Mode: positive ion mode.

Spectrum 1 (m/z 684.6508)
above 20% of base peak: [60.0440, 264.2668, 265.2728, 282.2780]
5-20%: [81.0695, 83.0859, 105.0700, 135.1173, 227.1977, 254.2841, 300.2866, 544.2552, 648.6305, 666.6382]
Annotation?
Ion C42H86NO5+, likely [M+H]+ of C42H85NO5; structure open. Confidence 0.94. tR 11.4 min.
Fragment ions: 666.6382 C42H84NO4+ (loss of H2O) | 648.6305 C42H82NO3+ (loss of 2 H2O) | 300.2866 C18H38NO2+ | 282.2780 C18H36NO+ | 264.2668 C18H34N+ | 254.2841 C17H36N+ | 135.1173 C10H15+ | 105.0700 C8H9+ | 83.0859 C6H11+ | 81.0695 C6H9+ | 60.0440 C2H6NO+

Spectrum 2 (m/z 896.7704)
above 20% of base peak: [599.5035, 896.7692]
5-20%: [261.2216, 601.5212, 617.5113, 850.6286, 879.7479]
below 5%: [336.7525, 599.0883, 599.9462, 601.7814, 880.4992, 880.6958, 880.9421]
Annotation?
[M+NH4]+ of TG 54:6, C57H98O6 (rule-based lipid annotation). tR 12.3 min.
Fragment ions: 896.7692 C57H102NO6+ (precursor) | 617.5113 C39H69O5+ | 601.5212 C39H69O4+ | 599.5035 C39H67O4+ | 261.2216 C18H29O+

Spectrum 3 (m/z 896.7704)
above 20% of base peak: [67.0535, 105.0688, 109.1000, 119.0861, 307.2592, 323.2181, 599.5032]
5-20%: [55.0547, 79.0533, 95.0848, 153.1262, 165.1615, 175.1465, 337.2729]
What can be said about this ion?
Level 3: TG 54:6 | C57H98O6 | [M+NH4]+. tR 12.3 min.
Fragment ions: 599.5032 C39H67O4+ | 337.2729 C21H37O3+ | 175.1465 C13H19+ | 153.1262 C10H17O+ | 119.0861 C9H11+ | 109.1000 C8H13+ | 105.0688 C8H9+ | 95.0848 C7H11+ | 79.0533 C6H7+ | 67.0535 C5H7+ | 55.0547 C4H7+

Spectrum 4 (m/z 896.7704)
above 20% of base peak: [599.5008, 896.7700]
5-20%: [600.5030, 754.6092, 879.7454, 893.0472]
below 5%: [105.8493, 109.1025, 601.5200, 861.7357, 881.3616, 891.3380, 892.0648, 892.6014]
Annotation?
triacylglycerol; TG 54:6; C57H98O6; [M+NH4]+. Sum composition; the individual chains are not resolved. tR 12.3 min.
Fragment ions: 896.7700 C57H102NO6+ (precursor) | 879.7454 C57H99O6+ (loss of NH3) | 754.6092 C48H82O6+• | 601.5200 C39H69O4+ | 599.5008 C39H67O4+

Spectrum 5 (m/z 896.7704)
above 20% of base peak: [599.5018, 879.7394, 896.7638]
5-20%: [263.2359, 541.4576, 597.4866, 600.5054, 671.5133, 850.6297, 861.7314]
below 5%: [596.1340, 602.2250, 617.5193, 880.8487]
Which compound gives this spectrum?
[M+NH4]+ of TG 54:6, C57H98O6 (rule-based lipid annotation). tR 12.3 min.
Fragment ions: 896.7638 C57H102NO6+ (precursor) | 879.7394 C57H99O6+ (loss of NH3) | 861.7314 C57H97O5+ (loss of H2O + NH3) | 671.5133 C41H69NO6+• | 599.5018 C39H67O4+ | 597.4866 C39H65O4+ | 541.4576 C36H61O3+ | 263.2359 C18H31O+

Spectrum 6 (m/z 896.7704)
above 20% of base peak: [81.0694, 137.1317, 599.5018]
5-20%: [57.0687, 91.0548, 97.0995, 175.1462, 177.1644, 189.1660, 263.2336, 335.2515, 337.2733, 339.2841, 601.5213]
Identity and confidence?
Lipid: TG 54:6 (C57H98O6, [M+NH4]+). Only the total of carbons and double bonds is known. tR 12.3 min.
Fragment ions: 601.5213 C39H69O4+ | 599.5018 C39H67O4+ | 337.2733 C21H37O3+ | 177.1644 C13H21+ | 137.1317 C10H17+ | 91.0548 C7H7+ | 81.0694 C6H9+ | 57.0687 C4H9+

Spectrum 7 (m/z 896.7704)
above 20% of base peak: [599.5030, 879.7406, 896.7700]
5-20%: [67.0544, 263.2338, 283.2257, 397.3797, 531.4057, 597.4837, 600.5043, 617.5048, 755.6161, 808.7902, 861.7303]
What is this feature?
[M+NH4]+ of TG 54:6, C57H98O6 (rule-based lipid annotation). tR 12.3 min.
Fragment ions: 896.7700 C57H102NO6+ (precursor) | 879.7406 C57H99O6+ (loss of NH3) | 861.7303 C57H97O5+ (loss of H2O + NH3) | 808.7902 C55H102NO2+ (loss of C2O4) | 755.6161 C48H83O6+ | 599.5030 C39H67O4+ | 597.4837 C39H65O4+ | 531.4057 C33H55O5+ | 397.3797 C29H49+ | 283.2257 C17H31O3+ | 67.0544 C5H7+

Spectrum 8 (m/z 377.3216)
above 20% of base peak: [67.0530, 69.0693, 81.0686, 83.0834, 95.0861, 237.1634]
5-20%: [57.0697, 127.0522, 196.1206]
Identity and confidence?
Ion formula C28H41+; adduct and structure open. Confidence 0.96. tR 12.4 min.
Fragment ions: 237.1634 C18H21+ | 95.0861 C7H11+ | 81.0686 C6H9+ | 69.0693 C5H9+ | 67.0530 C5H7+ | 57.0697 C4H9+

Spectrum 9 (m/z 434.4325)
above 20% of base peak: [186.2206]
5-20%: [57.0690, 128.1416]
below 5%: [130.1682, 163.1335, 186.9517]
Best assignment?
No confident match or formula. tR 12.7 min.

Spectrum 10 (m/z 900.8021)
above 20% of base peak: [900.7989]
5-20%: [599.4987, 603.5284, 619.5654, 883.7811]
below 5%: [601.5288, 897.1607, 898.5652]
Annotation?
[M+NH4]+ of TG 54:4, C57H102O6 (rule-based lipid annotation). tR 12.8 min.
Fragment ions: 900.7989 C57H106NO6+ (precursor) | 619.5654 C40H75O4+ | 603.5284 C39H71O4+ | 599.4987 C39H67O4+

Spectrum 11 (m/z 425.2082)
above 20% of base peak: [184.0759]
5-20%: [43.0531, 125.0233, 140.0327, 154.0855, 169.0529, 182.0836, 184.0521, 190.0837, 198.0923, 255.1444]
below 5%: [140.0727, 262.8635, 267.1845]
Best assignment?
Not annotated. tR 13.3 min.

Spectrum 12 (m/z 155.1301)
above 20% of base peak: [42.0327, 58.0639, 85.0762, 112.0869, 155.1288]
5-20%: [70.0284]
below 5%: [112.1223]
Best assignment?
Ion C7H15N4+, likely [M+H]+ of C7H14N4; structure open. Confidence 0.96. tR 13.4 min.
Ranked candidates for C7H14N4 [M+H]+: 1,3,6,8-tetrazatricyclo[4.3.1.13,8]undecane, C1CN2CN3CN1CN(C2)C3, p=0.26 | 2-methyl-1,3,5,7-tetrazatricyclo[3.3.1.13,7]decane, CC1N2CN3CN(C2)CN1C3, p=0.09 | CN1CN2CC(=N)CN(C1)C2 (in silico), p=0.04 | none of these, p=0.61
Fragment ions: 155.1288 C7H15N4+ (precursor) | 112.0869 C5H10N3+ (loss of C2H5N) | 85.0762 C4H9N2+ (loss of C3H6N2) | 58.0639 C3H8N+ (loss of C4H7N3) | 42.0327 C2H4N+

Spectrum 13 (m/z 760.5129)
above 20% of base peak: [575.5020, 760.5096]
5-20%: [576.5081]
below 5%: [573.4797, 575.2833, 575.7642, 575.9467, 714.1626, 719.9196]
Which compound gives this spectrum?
Fragments are those of a phosphatidylserine. Mass fits PS 34:2, C40H74NO10P, as [M+H]+. tR 13.4 min.
Fragment ions: 760.5096 C40H75NO10P+ (precursor) | 575.5020 C37H67O4+

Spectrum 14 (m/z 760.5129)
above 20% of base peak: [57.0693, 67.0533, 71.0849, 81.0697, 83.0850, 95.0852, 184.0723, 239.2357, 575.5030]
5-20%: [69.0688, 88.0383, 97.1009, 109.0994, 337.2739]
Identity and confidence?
Fragments are those of a phosphatidylserine. Mass fits PS 34:2, C40H74NO10P, as [M+H]+. tR 13.4 min.
Fragment ions: 575.5030 C37H67O4+ | 337.2739 C21H37O3+ | 239.2357 C16H31O+ | 97.1009 C7H13+ | 95.0852 C7H11+ | 88.0383 C3H6NO2+ | 83.0850 C6H11+ | 81.0697 C6H9+ | 71.0849 C5H11+ | 69.0688 C5H9+ | 67.0533 C5H7+ | 57.0693 C4H9+

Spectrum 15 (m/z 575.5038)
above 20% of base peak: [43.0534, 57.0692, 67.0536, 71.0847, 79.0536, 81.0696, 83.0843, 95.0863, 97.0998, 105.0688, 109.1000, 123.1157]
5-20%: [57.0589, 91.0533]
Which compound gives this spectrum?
Formula only (level 4): ion C37H67O4+; adduct uncertain. May be an in-source fragment of scan 14. tR 13.5 min.
Fragment ions: 123.1157 C9H15+ | 109.1000 C8H13+ | 105.0688 C8H9+ | 97.0998 C7H13+ | 95.0863 C7H11+ | 91.0533 C7H7+ | 83.0843 C6H11+ | 81.0696 C6H9+ | 79.0536 C6H7+ | 71.0847 C5H11+ | 67.0536 C5H7+ | 57.0692 C4H9+ | 43.0534 C3H7+

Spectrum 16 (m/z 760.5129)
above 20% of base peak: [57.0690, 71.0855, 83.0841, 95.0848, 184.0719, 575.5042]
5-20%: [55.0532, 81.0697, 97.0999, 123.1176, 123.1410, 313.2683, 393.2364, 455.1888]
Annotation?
phosphatidylserine; PS 34:2; C40H74NO10P; [M+H]+. tR 13.5 min.
Fragment ions: 575.5042 C37H67O4+ | 393.2364 C19H38O6P+ | 123.1176 C9H15+ | 97.0999 C7H13+ | 95.0848 C7H11+ | 83.0841 C6H11+ | 81.0697 C6H9+ | 71.0855 C5H11+ | 57.0690 C4H9+ | 55.0532 C4H7+

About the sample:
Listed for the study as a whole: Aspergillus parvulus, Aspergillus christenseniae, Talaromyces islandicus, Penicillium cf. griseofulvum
Mass spectrometer: 6545 Q-TOF LC/MS
Title: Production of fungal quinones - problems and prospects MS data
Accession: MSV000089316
